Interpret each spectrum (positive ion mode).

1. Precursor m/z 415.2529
peaks = [(70.065, 522, "C4H8N+"), (71.068, 36), (72.080, 100, "C4H10N+"), (84.080, 24, "C5H10N+"), (86.096, 181, "C5H12N+"), (98.060, 58, "C5H8NO+"), (110.071, 22, "C5H8N3+"), (115.086, 21), (120.080, 28), (126.055, 30, "C6H8NO2+"), (127.086, 29, "C6H11N2O+"), (169.133, 139, "C9H17N2O+"), (183.149, 428), (184.152, 38), (197.128, 215, "C10H17N2O2+"), (210.078, 111, "C13H10N2O+•"), (211.144, 95), (219.110, 163), (219.133, 98, "C9H19N2O4+"), (220.115, 27), (229.154, 78, "C11H21N2O3+"), (310.212, 117, "C16H28N3O3+"), (316.186, 272, "C14H26N3O5+ (loss of C5H9NO)"), (317.188, 38), (318.164, 30, "C13H24N3O6+ (loss of C6H11N)"), (415.255, 999, "C19H35N4O6+ precursor")]
Annotation: Likely formula C19H34N4O6 ([M+H]+, ion C19H35N4O6+). It comes off at 1.2 min.
Structure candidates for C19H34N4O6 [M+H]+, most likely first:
- CC(C)CC(NC(=O)C1CCCN1C(=O)C(N)C(C)C)C(=O)NC(CO)C(=O)O (in silico), p=0.08
- CCC(C)C(NC(=O)C1CCCN1C(=O)C(N)C(C)C)C(=O)NC(CO)C(=O)O (in silico), p=0.06
- something else, p=0.86

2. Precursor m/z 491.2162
peaks = [(70.065, 269, "C4H8N+"), (86.096, 28), (101.023, 70, "C4H5O3+"), (120.080, 52), (126.054, 35), (136.039, 29), (136.074, 28), (154.049, 41), (164.034, 30), (171.076, 141, "C7H11N2O3+"), (181.059, 27), (181.096, 31), (182.044, 300, "C8H8NO4+"), (183.148, 49), (229.154, 999, "C11H21N2O3+"), (230.157, 106), (232.061, 235), (233.127, 29), (244.128, 29), (245.130, 43), (246.042, 35), (261.123, 28), (263.068, 183), (263.137, 37), (264.132, 31), (473.204, 27), (489.257, 98), (491.218, 213, "C20H35N4O8S+ precursor")]
Annotation: Likely formula C20H34N4O8S ([M+H]+, ion C20H35N4O8S+). Likely class: Polypeptides. It comes off at 1.4 min.

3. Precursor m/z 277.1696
peaks = [(70.065, 167, "C4H8N+"), (84.045, 68), (84.081, 55, "C5H10N+"), (86.096, 54, "C5H12N+"), (120.081, 223), (147.091, 999, "C9H11N2+"), (148.093, 65), (259.107, 79)]
Annotation: The ion is best explained as C19H21N2+. It comes off at 1.7 min.

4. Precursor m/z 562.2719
peaks = [(70.065, 94, "C4H8N+"), (72.081, 199, "C4H10N+"), (86.096, 462, "C5H12N+"), (104.052, 39), (134.044, 75, "C4H8NO4+"), (142.122, 94, "C8H16NO+"), (169.097, 45, "C8H13N2O2+"), (173.128, 414, "C8H17N2O2+"), (174.130, 53), (181.097, 50, "C9H13N2O2+"), (187.107, 63, "C8H15N2O3+"), (187.144, 233, "C9H19N2O2+"), (197.129, 284, "C10H17N2O2+"), (201.124, 94, "C9H17N2O3+"), (203.103, 44, "C8H15N2O4+"), (215.102, 88, "C9H15N2O4+"), (215.138, 116), (217.118, 122, "C9H17N2O4+"), (229.154, 170, "C11H21N2O3+"), (231.062, 42, "C8H11N2O6+"), (245.114, 75, "C10H17N2O5+"), (249.072, 173, "C8H13N2O7+"), (296.197, 181, "C15H26N3O3+"), (314.207, 57, "C15H28N3O4+"), (348.139, 223, "C13H22N3O8+"), (429.232, 76), (560.275, 70), (562.271, 999, "C23H40N5O11+ precursor")]
Annotation: Likely formula C23H39N5O11 ([M+H]+, ion C23H40N5O11+). It comes off at 1.9 min.
Structure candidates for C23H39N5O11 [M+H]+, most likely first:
- CCC(C)C(N)C(=O)NC(C(=O)NC(C(=O)NC(CC(=O)O)C(=O)NC(CC(=O)O)C(=O)O)C(C)C)C(C)O (in silico), p=0.17
- something else, p=0.83

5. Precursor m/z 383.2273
peaks = [(70.065, 689, "C4H8N+"), (71.068, 28), (84.045, 35, "C4H6NO+"), (84.081, 32, "C5H10N+"), (86.096, 58, "C5H12N+"), (110.072, 96, "C5H8N3+"), (127.086, 388, "C6H11N2O+"), (147.112, 26), (155.081, 311, "C7H11N2O2+"), (156.082, 34), (167.082, 30, "C8H11N2O2+"), (169.133, 26), (183.149, 105), (189.122, 26), (195.075, 25), (197.128, 45, "C10H17N2O2+"), (211.143, 29), (215.140, 78, "C10H19N2O3+"), (229.154, 655, "C11H21N2O3+"), (230.158, 80), (244.164, 47, "C11H22N3O3+"), (252.134, 28, "C12H18N3O3+"), (259.075, 33), (269.154, 37), (286.176, 242, "C13H24N3O4+ (loss of C5H7NO)"), (287.181, 33), (337.225, 25), (383.229, 999, "C18H31N4O5+ precursor")]
Annotation: Likely formula C18H30N4O5 ([M+H]+, ion C18H31N4O5+). Likely class: Polypeptides. It comes off at 2.1 min.
Structure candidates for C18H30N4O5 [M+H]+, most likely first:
- CCC(C)C(NC(=O)C1CCCN1C(=O)CNC(=O)C1CCCN1)C(=O)O (in silico), p=0.13
- CC(C)CC(NC(=O)C1CCCN1C(=O)CNC(=O)C1CCCN1)C(=O)O (in silico), p=0.05
- something else, p=0.82

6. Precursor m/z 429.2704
peaks = [(70.065, 535, "C4H8N+"), (86.096, 340, "C5H12N+"), (98.059, 51, "C5H8NO+"), (183.149, 619), (184.152, 52), (211.144, 336), (219.134, 91, "C9H19N2O4+"), (316.186, 229, "C14H26N3O5+"), (324.226, 101), (429.271, 999, "C20H37N4O6+ precursor")]
Annotation: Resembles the [M+H]+ spectrum of diprotin A (CCC(C)C(N)C(=O)N1CCCC1C(=O)NC(C(=O)O)C(C)CC, m/z 342.2387); the precursor differs by +C3H5NO2. Ion C20H37N4O6+, neutral C20H36N4O6. The link is tentative. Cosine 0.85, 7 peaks. It comes off at 2.6 min.

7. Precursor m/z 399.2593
peaks = [(70.065, 714, "C4H8N+"), (72.081, 86, "C4H10N+"), (86.096, 219, "C5H12N+"), (110.072, 60, "C5H8N3+"), (120.079, 64), (169.134, 130, "C9H17N2O+"), (183.149, 468), (184.152, 52), (197.128, 216, "C10H17N2O2+"), (203.138, 163, "C9H19N2O3+"), (211.143, 100), (300.192, 296, "C14H26N3O4+ (loss of C5H9NO)"), (310.213, 104, "C16H28N3O3+ (loss of C3H7NO2)"), (399.260, 999, "C19H35N4O5+ precursor")]
Annotation: Likely formula C19H34N4O5 ([M+H]+, ion C19H35N4O5+). Likely class: Polypeptides. It comes off at 2.6 min.

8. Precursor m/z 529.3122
peaks = [(70.065, 266, "C4H8N+"), (84.081, 229, "C5H10N+"), (86.096, 57, "C5H12N+"), (110.072, 83, "C5H8N3+"), (125.071, 193, "C6H9N2O+"), (129.102, 130, "C6H13N2O+"), (159.092, 234, "C10H11N2+"), (165.138, 49, "C10H17N2+"), (183.151, 105), (209.129, 75, "C11H17N2O2+"), (211.147, 60), (215.138, 108, "C10H19N2O3+"), (217.120, 98, "C10H13N6+"), (226.155, 73, "C11H20N3O2+"), (229.154, 73, "C11H21N2O3+"), (256.146, 209), (284.140, 133, "C16H18N3O2+"), (287.139, 204, "C16H19N2O3+"), (304.168, 123), (529.315, 999, "C27H41N6O5+ precursor")]
Annotation: Likely formula C27H40N6O5 ([M+H]+, ion C27H41N6O5+). It comes off at 3.0 min.
Structure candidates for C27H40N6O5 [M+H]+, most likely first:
- CC(C)C(NC(=O)C(Cc1c[nH]c2ccccc12)NC(=O)C1CCCN1C(=O)C(N)CCCCN)C(=O)O (in silico), p=0.17
- something else, p=0.83

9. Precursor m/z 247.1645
peaks = [(68.050, 46, "C4H6N+"), (70.065, 539, "C4H8N+"), (71.085, 59, "C5H11+"), (85.076, 164, "C4H9N2+"), (86.060, 692, "C4H8NO+"), (99.080, 100, "C6H11O+"), (103.086, 51, "C4H11N2O+"), (113.071, 50, "C5H9N2O+"), (114.055, 552, "C5H8NO2+"), (115.058, 47), (116.071, 528, "C5H10NO2+"), (120.081, 87), (131.081, 999, "C5H11N2O2+"), (132.065, 96, "C5H10NO3+"), (132.084, 98), (149.092, 470, "C5H13N2O3+ (loss of C6H10O)"), (150.094, 37), (229.155, 59, "C11H21N2O3+ (loss of H2O)"), (245.127, 51), (247.164, 571, "C11H23N2O4+ precursor")]
Annotation: The ion is C11H23N2O4+. Likely class: Carboxylic acids and derivatives. It comes off at 3.1 min.

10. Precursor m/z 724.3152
peaks = [(70.065, 177, "C4H8N+"), (120.081, 224), (141.102, 43, "C7H13N2O+"), (157.097, 160, "C7H13N2O2+"), (167.081, 173, "C8H11N2O2+"), (169.097, 70, "C8H13N2O2+"), (171.076, 28, "C7H11N2O3+"), (185.092, 314, "C8H13N2O3+"), (186.094, 34), (189.087, 86), (207.113, 130, "C11H15N2O2+"), (217.082, 363), (218.085, 35), (235.108, 131, "C12H15N2O3+"), (238.118, 47, "C11H16N3O3+"), (253.119, 181), (256.128, 60), (270.109, 31), (288.119, 139), (312.120, 34), (314.150, 118, "C17H20N3O3+"), (322.140, 48), (332.160, 58), (340.150, 39), (437.203, 230), (438.207, 55), (619.271, 50, "C28H39N6O10+"), (724.314, 999, "C31H46N7O13+ precursor")]
Annotation: Likely formula C31H45N7O13 ([M+H]+, ion C31H46N7O13+). It comes off at 3.7 min.

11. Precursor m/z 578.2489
peaks = [(70.065, 169, "C4H8N+"), (86.097, 161, "C5H12N+"), (102.055, 121, "C4H8NO2+"), (104.053, 169, "C4H10NS+"), (110.072, 160, "C5H8N3+"), (127.086, 999, "C6H11N2O+"), (128.090, 74), (132.102, 196, "C6H14NO2+"), (175.090, 717, "C7H15N2OS+"), (183.149, 130), (199.072, 84, "C8H11N2O4+"), (201.122, 101, "C9H17N2O3+"), (203.085, 327), (211.143, 77), (217.082, 112, "C8H13N2O5+"), (223.155, 138), (227.065, 90, "C9H11N2O5+"), (233.095, 75), (245.077, 96, "C9H13N2O6+"), (247.128, 144, "C10H19N2O5+"), (251.152, 77), (332.127, 297), (358.160, 83, "C15H24N3O7+"), (376.171, 257, "C15H26N3O8+"), (447.154, 215, "C17H27N4O8S+"), (576.290, 219), (576.347, 197), (578.249, 811, "C23H40N5O10S+ precursor")]
Annotation: Likely formula C23H39N5O10S ([M+H]+, ion C23H40N5O10S+). Likely class: Carboxylic acids and derivatives. It comes off at 3.7 min.
Structure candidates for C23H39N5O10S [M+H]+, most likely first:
- CCC(C)C(NC(=O)C(CC(=O)O)NC(=O)C(CCC(=O)O)NC(=O)C(CCSC)NC(=O)C(C)N)C(=O)O (in silico), p=0.10
- something else, p=0.90

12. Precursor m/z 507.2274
peaks = [(70.065, 484, "C4H8N+"), (86.096, 101, "C5H12N+"), (110.071, 200, "C5H8N3+"), (116.071, 150, "C5H10NO2+"), (120.081, 320), (125.071, 120, "C6H9N2O+"), (129.102, 89, "C6H13N2O+"), (136.076, 72, "C8H10NO+"), (153.102, 99, "C8H13N2O+"), (181.097, 369, "C9H13N2O2+"), (183.150, 96), (217.133, 158, "C13H17N2O+"), (227.118, 293), (230.114, 77, "C9H16N3O4+"), (244.129, 116, "C10H18N3O4+"), (245.096, 111), (245.129, 95, "C14H17N2O2+"), (254.130, 108), (255.112, 98), (263.139, 147, "C14H19N2O3+"), (267.110, 84), (300.171, 77, "C17H22N3O2+"), (314.171, 77, "C14H24N3O5+"), (328.165, 205, "C18H22N3O3+"), (392.164, 171, "C19H26N3O4S+"), (393.168, 64), (398.171, 68, "C21H24N3O5+"), (507.227, 999, "C24H35N4O6S+ precursor")]
Annotation: Likely formula C24H34N4O6S ([M+H]+, ion C24H35N4O6S+). Likely class: Polypeptides. It comes off at 4.1 min.
Structure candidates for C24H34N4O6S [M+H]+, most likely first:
- CS(=O)CCC(N)C(=O)N1CCCC1C(=O)NC(Cc1ccccc1)C(=O)N1CCCC1C(=O)O (in silico), p=0.11
- something else, p=0.89

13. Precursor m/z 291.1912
peaks = [(68.050, 35, "C4H6N+"), (70.066, 358, "C4H8N+"), (83.086, 57, "C6H11+"), (84.081, 44, "C5H10N+"), (85.076, 54, "C4H9N2+"), (86.060, 332, "C4H8NO+"), (86.097, 63, "C5H12N+"), (97.102, 114, "C7H13+"), (110.072, 279), (111.074, 56), (114.055, 337, "C5H8NO2+"), (116.071, 607, "C5H10NO2+"), (117.075, 47), (120.082, 39), (125.096, 58, "C8H13O+"), (131.082, 792, "C5H11N2O2+"), (132.066, 88, "C5H10NO3+"), (132.084, 54), (149.093, 236, "C5H13N2O3+"), (178.134, 35), (223.156, 45), (227.177, 38), (245.186, 35, "C12H25N2O3+ (loss of CH2O2)"), (251.152, 29), (255.170, 84, "C13H23N2O3+ (loss of 2 H2O)"), (273.181, 301, "C13H25N2O4+ (loss of H2O)"), (274.182, 47), (291.192, 999, "C13H27N2O5+ precursor")]
Annotation: Likely formula C13H26N2O5 ([M+H]+, ion C13H27N2O5+). Likely class: Carboxylic acids and derivatives. It comes off at 4.2 min.
Structure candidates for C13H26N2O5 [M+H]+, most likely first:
- CCCCCC(O)CC(=O)N(O)CCCC(N)C(=O)O (in silico), p=0.16
- something else, p=0.84

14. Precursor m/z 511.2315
peaks = [(70.065, 286, "C4H8N+"), (72.081, 37), (84.081, 20), (86.097, 74, "C5H12N+"), (101.071, 21), (104.054, 47), (110.071, 74, "C5H8N3+"), (116.070, 49, "C5H10NO2+"), (118.085, 24), (120.081, 90), (129.102, 72, "C6H13N2O+"), (136.076, 23), (169.133, 35), (183.150, 79), (197.128, 24), (211.145, 62), (217.134, 57, "C13H17N2O+"), (226.118, 31), (226.155, 44), (229.154, 79), (244.129, 34), (245.129, 65), (267.111, 999), (268.114, 173), (344.182, 41, "C18H27NNaO4+"), (388.212, 83), (388.714, 39), (391.701, 40)]
Annotation: The ion is C28H32N4NaO4+. Likely class: Carboxylic acids and derivatives. It comes off at 4.7 min.

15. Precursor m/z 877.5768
peaks = [(70.066, 12), (86.097, 48, "C5H12N+"), (116.071, 32), (183.149, 67), (211.144, 294), (212.148, 35), (229.155, 73, "C11H21N2O3+"), (296.234, 12), (324.229, 216, "C17H30N3O3+"), (325.232, 37), (326.208, 87), (327.211, 14), (439.292, 999), (440.295, 235), (441.298, 31)]
Annotation: The ion is C44H77N8O10+. Likely class: Polypeptides. It comes off at 4.8 min.

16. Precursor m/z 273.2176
peaks = [(84.081, 999, "C5H10N+"), (85.085, 78), (129.103, 38), (130.086, 167, "C6H12NO2+"), (147.114, 73, "C6H15N2O2+"), (210.186, 442, "C13H24NO+ (loss of CH5NO2)"), (211.188, 77), (227.213, 39), (273.217, 705, "C14H29N2O3+ precursor")]
Annotation: Likely formula C14H28N2O3 ([M+H]+, ion C14H29N2O3+). It comes off at 5.6 min.
Structure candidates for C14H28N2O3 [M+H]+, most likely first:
- N(6)-(Octanoyl)lysine, CCCCCCCC(=O)NCCCCC(N)C(=O)O, p=0.30
- Lys-C8:0, CCCCCCCC(=O)NC(CCCCN)C(=O)O, p=0.15
- something else, p=0.55

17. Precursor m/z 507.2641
peaks = [(70.065, 616, "C4H8N+"), (86.097, 259, "C5H12N+"), (104.053, 425, "C4H10NS+"), (110.071, 74, "C5H8N3+"), (116.071, 61, "C5H10NO2+"), (120.081, 115), (166.087, 54, "C9H12NO2+"), (181.097, 79, "C9H13N2O2+"), (183.149, 471), (184.152, 49), (201.106, 122, "C9H17N2OS+"), (211.144, 138), (229.100, 121), (229.155, 224, "C11H21N2O3+"), (230.113, 76, "C9H16N3O4+"), (244.129, 57, "C10H18N3O4+"), (279.171, 103, "C15H23N2O3+"), (342.183, 187), (376.222, 122, "C20H30N3O4+"), (507.263, 999, "C25H39N4O5S+ precursor")]
Annotation: Likely formula C25H38N4O5S ([M+H]+, ion C25H39N4O5S+). It comes off at 5.7 min.
Structure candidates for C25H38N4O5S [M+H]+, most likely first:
- CCC(C)C(NC(=O)C1CCCN1C(=O)C(N)CCSC)C(=O)NC(Cc1ccccc1)C(=O)O (in silico), p=0.06
- CSCCC(N)C(=O)N1CCCC1C(=O)NC(CC(C)C)C(=O)NC(Cc1ccccc1)C(=O)O (in silico), p=0.04
- something else, p=0.90

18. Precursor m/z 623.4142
peaks = [(70.065, 383, "C4H8N+"), (86.097, 211, "C5H12N+"), (98.060, 24), (104.053, 21), (116.071, 21), (120.080, 37), (126.055, 29), (183.149, 838), (184.152, 81), (203.140, 112, "C9H19N2O3+"), (204.141, 21), (211.144, 724), (212.148, 85), (217.133, 42, "C13H17N2O+"), (229.154, 78, "C11H21N2O3+"), (245.123, 41, "C9H17N4O4+"), (300.192, 347, "C14H26N3O4+"), (301.194, 66), (306.218, 74, "C17H28N3O2+"), (413.275, 29), (421.278, 28), (540.007, 26), (623.413, 999, "C31H55N6O7+ precursor")]
Annotation: Likely formula C31H54N6O7 ([M+H]+, ion C31H55N6O7+). It comes off at 5.9 min.

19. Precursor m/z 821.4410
peaks = [(70.065, 280, "C4H8N+"), (86.097, 53, "C5H12N+"), (127.086, 96, "C6H11N2O+"), (155.081, 230, "C7H11N2O2+"), (169.134, 845, "C9H17N2O+"), (170.137, 68), (197.129, 186, "C10H17N2O2+"), (211.144, 55), (215.139, 999, "C10H19N2O3+"), (216.143, 117), (217.135, 49), (229.154, 105, "C11H21N2O3+"), (272.160, 314), (310.213, 79), (338.135, 539), (339.138, 80), (367.234, 63), (385.245, 212), (409.208, 348), (410.210, 61), (437.203, 302), (438.206, 67), (550.288, 198), (551.289, 67), (581.366, 109), (607.309, 183), (790.414, 49), (821.440, 935, "C38H61N8O12+ precursor")]
Annotation: Likely formula C38H60N8O12 ([M+H]+, ion C38H61N8O12+). It comes off at 5.9 min.
Structure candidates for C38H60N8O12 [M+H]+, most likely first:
- CC(C)CC(NC(=O)C(NC(=O)C1CCCN1C(=O)C(CCC(=O)O)NC(=O)C1CCC(=O)N1)C(C)C)C(=O)NCC(=O)N1CCCC1C(=O)NC(C(=O)O)C(C)C (in silico), p=0.20
- something else, p=0.80

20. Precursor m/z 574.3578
peaks = [(70.065, 249, "C4H8N+"), (110.072, 34, "C5H8N3+"), (116.070, 40, "C5H10NO2+"), (120.081, 128), (126.055, 35, "C6H8NO2+"), (155.082, 46), (169.133, 43, "C9H17N2O+"), (183.150, 36), (197.129, 60), (217.134, 90, "C13H17N2O+"), (229.155, 197), (245.128, 46, "C14H17N2O2+"), (251.136, 63), (279.171, 44), (302.150, 178), (318.215, 71), (319.215, 30, "C20H28N2Na+"), (345.156, 54, "C17H24NNaO5+•"), (364.221, 125), (376.224, 56), (461.274, 453), (462.277, 110), (473.274, 66), (572.342, 169), (574.357, 999, "C28H49N5NaO6+ precursor")]
Annotation: Likely formula C28H49N5O6 ([M+Na]+, ion C28H49N5NaO6+). It comes off at 6.1 min.
Structure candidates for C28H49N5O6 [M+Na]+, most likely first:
- CCC(C)C(N)C(=O)N1CCCC1C(=O)NC(C(=O)N1CCCC1C(=O)NC(C(=O)O)C(C)CC)C(C)CC (in silico), p=0.09
- CC(C)CC(N)C(=O)N1CCCC1C(=O)NC(CC(C)C)C(=O)N1CCCC1C(=O)NC(CC(C)C)C(=O)O, p=0.05
- something else, p=0.86

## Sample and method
Organism: Burkholderia
Instrument: impact
Medium: LB
Strain: Burkholderia thailandensis E264
Extract: solid-phase extraction
Time: 48 h
Data set: Burkholderia trimethoprim LB
Accession: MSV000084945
